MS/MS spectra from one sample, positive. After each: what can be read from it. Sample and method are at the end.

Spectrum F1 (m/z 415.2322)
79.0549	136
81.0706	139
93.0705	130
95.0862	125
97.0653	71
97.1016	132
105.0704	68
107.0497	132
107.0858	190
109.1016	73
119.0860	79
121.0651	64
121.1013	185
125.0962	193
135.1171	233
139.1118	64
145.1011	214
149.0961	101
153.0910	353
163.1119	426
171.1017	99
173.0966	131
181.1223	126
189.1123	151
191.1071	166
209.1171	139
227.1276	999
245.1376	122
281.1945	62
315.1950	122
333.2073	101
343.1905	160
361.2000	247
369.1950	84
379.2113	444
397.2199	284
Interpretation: Best ion formula, uncertain: C21H35O8+. tR 283 s.
Annotated peaks: 79.0549 C6H7+; 81.0706 C6H9+; 93.0705 C7H9+; 95.0862 C7H11+; 97.0653 C6H9O+; 97.1016 C7H13+; 105.0704 C8H9+; 107.0497 C7H7O+; 107.0858 C8H11+; 109.1016 C8H13+; 119.0860 C9H11+; 121.0651 C8H9O+; 125.0962 C8H13O+; 139.1118 C9H15O+; 145.1011 C11H13+; 149.0961 C10H13O+; 153.0910 C9H13O2+; 163.1119 C11H15O+; 171.1017 C9H15O3+; 173.0966 C12H13O+; 181.1223 C11H17O2+; 189.1123 C9H17O4+; 191.1071 C12H15O2+; 209.1171 C12H17O3+; 227.1276 C12H19O4+; 333.2073 C20H29O4+ (CH6O4 lost); 343.1905 C21H27O4+ (H8O4 lost); 379.2113 C21H31O6+ (2 H2O lost)

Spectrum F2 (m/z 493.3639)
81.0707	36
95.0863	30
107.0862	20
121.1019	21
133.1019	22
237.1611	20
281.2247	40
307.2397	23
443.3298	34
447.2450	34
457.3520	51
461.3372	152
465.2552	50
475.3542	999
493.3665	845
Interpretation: Best ion formula, uncertain: C28H49N2O5+. tR 292 s.
Annotated peaks: 461.3372 C27H45N2O4+ (CH4O lost); 475.3542 C28H47N2O4+ (H2O lost); 493.3665 C28H49N2O5+ (precursor)

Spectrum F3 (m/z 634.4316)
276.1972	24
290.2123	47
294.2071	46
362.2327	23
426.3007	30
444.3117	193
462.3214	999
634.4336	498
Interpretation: Level 4: C36H59NO8 | [M+H]+. tR 296 s.
Annotated peaks: 290.2123 C18H28NO2+; 294.2071 C17H28NO3+; 444.3117 C27H42NO4+; 462.3214 C27H44NO5+; 634.4336 C36H60NO8+ (precursor)

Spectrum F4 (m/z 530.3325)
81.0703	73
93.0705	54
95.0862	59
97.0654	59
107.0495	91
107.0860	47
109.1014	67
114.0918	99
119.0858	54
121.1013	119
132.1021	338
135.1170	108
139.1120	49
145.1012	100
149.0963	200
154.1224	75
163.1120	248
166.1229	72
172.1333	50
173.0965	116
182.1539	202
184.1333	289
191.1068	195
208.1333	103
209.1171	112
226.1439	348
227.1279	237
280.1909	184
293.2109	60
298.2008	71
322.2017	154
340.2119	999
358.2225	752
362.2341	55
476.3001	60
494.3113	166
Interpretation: C27H48NO9+; most likely C27H47NO9 as [M+H]+. No structure assigned. tR 312 s.
Annotated peaks: 81.0703 C6H9+; 93.0705 C7H9+; 95.0862 C7H11+; 97.0654 C6H9O+; 107.0495 C7H7O+; 107.0860 C8H11+; 109.1014 C8H13+; 114.0918 C6H12NO+; 119.0858 C9H11+; 132.1021 C6H14NO2+; 139.1120 C9H15O+; 145.1012 C11H13+; 149.0963 C10H13O+; 154.1224 C9H16NO+; 163.1120 C11H15O+; 166.1229 C10H16NO+; 172.1333 C9H18NO2+; 173.0965 C12H13O+; 182.1539 C11H20NO+; 184.1333 C10H18NO2+; 191.1068 C12H15O2+; 208.1333 C12H18NO2+; 209.1171 C12H17O3+; 226.1439 C12H20NO3+; 227.1279 C12H19O4+; 280.1909 C16H26NO3+; 293.2109 C18H29O3+; 322.2017 C18H28NO4+; 340.2119 C18H30NO5+; 358.2225 C18H32NO6+; 494.3113 C27H44NO7+ (2 H2O lost)

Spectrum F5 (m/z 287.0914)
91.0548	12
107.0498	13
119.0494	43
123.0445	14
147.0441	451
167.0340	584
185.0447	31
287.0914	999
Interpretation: Neutral formula C16H14O5 ([M+H]+); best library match Sakuranetin, SMILES COc1cc(O)c2c(c1)OC(c1ccc(O)cc1)CC2=O. (Flavonoids). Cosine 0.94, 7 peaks. tR 314 s.
Annotated peaks: 119.0494 C8H7O+; 147.0441 C9H7O2+; 167.0340 C8H7O4+; 287.0914 C16H15O5+ (precursor)

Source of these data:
Species: Mus musculus
MS platform: Q Exactive
Diet phase: returned to normal diet
Method: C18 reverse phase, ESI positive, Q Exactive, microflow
Health: healthy
Extract: methanol-water (4:1)
Time: day 75
Material: feces
Treatment: iron-supplemented diet (0.6% Fe)
Title: 09182020 Mouse diet study microflow
